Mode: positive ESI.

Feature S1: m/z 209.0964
# DOMINANT
103.0543 [C8H7+] 131.0495 [C9H7O+ (C6H6 lost)] 209.0965 [C15H13O+ (precursor)]
# INTERMEDIATE
84.9598 87.0442 105.0336 [C7H5O+] 132.0527 149.0600
# MINOR
59.0496 80.9480 91.0543 104.0577 125.9866 143.9970 146.0302 175.0967 192.1022
What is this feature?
Likely formula C15H12O ([M+H]+, ion C15H13O+). Retention 3.4 min.
Structure candidates for C15H12O [M+H]+, most likely first: Chalcone, O=C(C=Cc1ccccc1)c1ccccc1 0.12; O=C1CC(c2ccccc2)c2ccccc21 0.12; 3,3-diphenylprop-1-en-1-one, O=C=CC(c1ccccc1)c1ccccc1 0.05; something else 0.71

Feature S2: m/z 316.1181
# DOMINANT
284.0918 [C16H14NO4+ (CH4O lost)]
# INTERMEDIATE
285.0952 302.1025 [C16H16NO5+ (CH2 lost)]
# MINOR
149.0599 303.1060
What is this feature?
Ion formula C17H18NO5+; adduct and structure open. Retention 3.5 min.

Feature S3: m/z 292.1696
# DOMINANT
229.1015 [C18H13+ (C2H9NO lost)] 292.1696 [C20H22NO+ (precursor)]
# INTERMEDIATE
58.0656 [C3H8N+] 84.0809 [C5H10N+] 91.0542 [C7H7+] 191.0858 [C15H11+] 203.0862 [C16H11+ (C4H11NO lost)] 216.0933 [C17H12+•] 219.1171 [C17H15+ (C3H7NO lost)] 231.1166 [C18H15+ (C2H7NO lost)] 274.1590 [C20H20N+ (H2O lost)] 276.1745
# MINOR
101.0598 119.0494 [C8H7O+] 178.0783 193.1015 [C15H13+ (C5H9NO lost)] 230.1050 247.1119 [C18H15O+ (C2H7N lost)]
Best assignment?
Likely formula C20H21NO ([M+H]+, ion C20H22NO+). Class: Dibenzocycloheptenes. Retention 3.4 min.
Structure candidates for C20H21NO [M+H]+, most likely first: CN(C)CCC=C1c2ccccc2C2OC2c2ccccc21 0.35; something else 0.65

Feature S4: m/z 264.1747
# DOMINANT
91.0543 [C7H7+ benzyl/tropylium] 105.0700 [C8H9+] 117.0701 [C9H9+] 233.1325 [C18H17+ (CH5N lost)] 264.1748 [C19H22N+ (precursor)]
# INTERMEDIATE
70.0654 [C4H8N+] 155.0857 [C12H11+] 191.0859 [C15H11+ (C4H11N lost)] 205.1017 [C16H13+ from *C=C1c2ccccc2CCc2ccccc21] 218.1091 [C17H14+•] 234.1359
# MINOR
92.0576 106.0734 118.0734 129.0701 [C10H9+] 178.0779 179.0861 [C14H11+ (C5H11N lost)] 192.0886
Which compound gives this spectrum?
[M+H]+ of Nortriptyline (C19H21N); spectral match. CNCCC=C1c2ccccc2CCc2ccccc21 Isomers are not excluded. Retention 3.8 min.

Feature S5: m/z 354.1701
# DOMINANT
354.1700 [C21H24NO4+ (precursor)]
# INTERMEDIATE
58.0656 [C3H8N+] 231.0804 233.0596 259.0754 [C18H11O2+ (C3H13NO2 lost)] 260.0788 277.0859 [C18H13O3+ (C3H11NO lost)] 322.1439 [C20H20NO3+ (CH4O lost)] 336.1594 [C21H22NO3+ (H2O lost)]
# MINOR
193.0654 [C14H9O+] 215.0858 232.0848 233.0964 [C17H13O+] 234.0632 247.0760 278.0894 291.1021 [C19H15O3+ (C2H9NO lost)] 337.1625
Identity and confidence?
Ion formula C21H24NO4+; adduct and structure open. Retention 3.2 min.

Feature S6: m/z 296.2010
# DOMINANT
58.0656 [C3H8N+] 296.2011 [C20H26NO+ (precursor)]
# MINOR
59.0690 82.9451 87.0442 90.9769 91.0543 [C7H7+] 105.0700 [C8H9+] 117.0700 207.1173 [C16H15+ (C4H11NO lost)] 233.1328 [C18H17+ (C2H9NO lost)] 278.1904 [C20H24N+ (H2O lost)]
Which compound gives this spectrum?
Ion formula C20H26NO+; adduct and structure open. Retention 3.4 min.

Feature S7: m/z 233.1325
# DOMINANT
91.0543 [C7H7+] 233.1326 [C18H17+ (precursor)]
# INTERMEDIATE
105.0701 [C8H9+] 117.0701 [C9H9+] 191.0860 [C15H11+ (C3H6 lost)] 205.1017 [C16H13+ (C2H4 lost)] 218.1091 [C17H14+•]
# MINOR
92.0576 106.0734 141.0703 [C11H9+ (C7H8 lost)] 155.0857 [C12H11+ (C6H6 lost)] 164.9205 164.9302 178.0778 192.0896 203.0864 [C16H11+ (C2H6 lost)] 204.0936 219.1120
Identity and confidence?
Ion formula C18H17+; adduct and structure open. May be an in-source fragment of S4. Retention 3.8 min.

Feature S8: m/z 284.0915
# DOMINANT
284.0917 [C16H14NO4+ (precursor)]
# MINOR
73.0286 [C3H5O2+] 80.9480 89.0598 90.9768 133.0861 185.0838 [C12H11NO+•] 200.1073 [C13H14NO+ (C3O3 lost)] 213.0788 [C13H11NO2+•] 228.1018 [C14H14NO2+ (C2O2 lost)] 229.1059 239.1485 240.0655 [C14H10NO3+ (C2H4O lost)] 241.0731 [C14H11NO3+•] 256.0970 [C15H14NO3+ (CO lost)]
What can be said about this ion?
Formula only (level 4): ion C16H14NO4+; adduct uncertain. Retention 3.8 min.

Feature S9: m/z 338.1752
# DOMINANT
58.0656 [C3H8N+] 306.1489 [C20H20NO2+ (CH4O lost)]
# INTERMEDIATE
217.1013 [C17H13+] 307.1526
# MINOR
84.0809 [C5H10N+] 102.9893 195.0808 [C14H11O+] 288.1389 [C20H18NO+ (CH6O2 lost)]
Which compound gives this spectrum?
Ion formula C21H24NO3+; adduct and structure open. Retention 3.3 min.

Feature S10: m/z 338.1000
# DOMINANT
338.1001 [C17H17NNaO5+ (precursor)]
# INTERMEDIATE
320.0895 [C17H15NNaO4+ (H2O lost)]
# MINOR
59.0496 [C3H7O+] 83.1184 117.0911 207.9801 321.0930 323.2420 324.6655
What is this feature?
Likely formula C17H17NO5 ([M+Na]+, ion C17H17NNaO5+). Another ion of the same compound would help confirm this. Retention 3.5 min.

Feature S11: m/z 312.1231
# DOMINANT
266.0813 [C16H12NO3+ (C2H6O lost)] 284.0919 [C16H14NO4+ (C2H4 lost)] 312.1230 [C18H18NO4+ (precursor)]
# INTERMEDIATE
267.0850 285.0956
# MINOR
58.0657 [C3H8N+] 73.0286 [C3H5O2+] 86.0366 89.0599 89.0900 90.9767 143.0035 211.0980 222.9034 240.1022 [C15H14NO2+ (C3H4O2 lost)] 248.9009 286.0716 303.7751
What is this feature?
Likely formula C18H17NO4 ([M+H]+, ion C18H18NO4+). Retention 3.8 min.

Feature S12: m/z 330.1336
# DOMINANT
284.0917 [C16H14NO4+ (C2H6O lost)]
# INTERMEDIATE
285.0950 302.1022 [C16H16NO5+ (C2H4 lost)]
# MINOR
303.1057
Annotation?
Likely formula C18H19NO5 ([M+H]+, ion C18H20NO5+). Retention 3.8 min.

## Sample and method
MS platform: Q Exactive
Study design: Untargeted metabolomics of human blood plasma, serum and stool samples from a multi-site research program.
Run details: run type: standard
Project: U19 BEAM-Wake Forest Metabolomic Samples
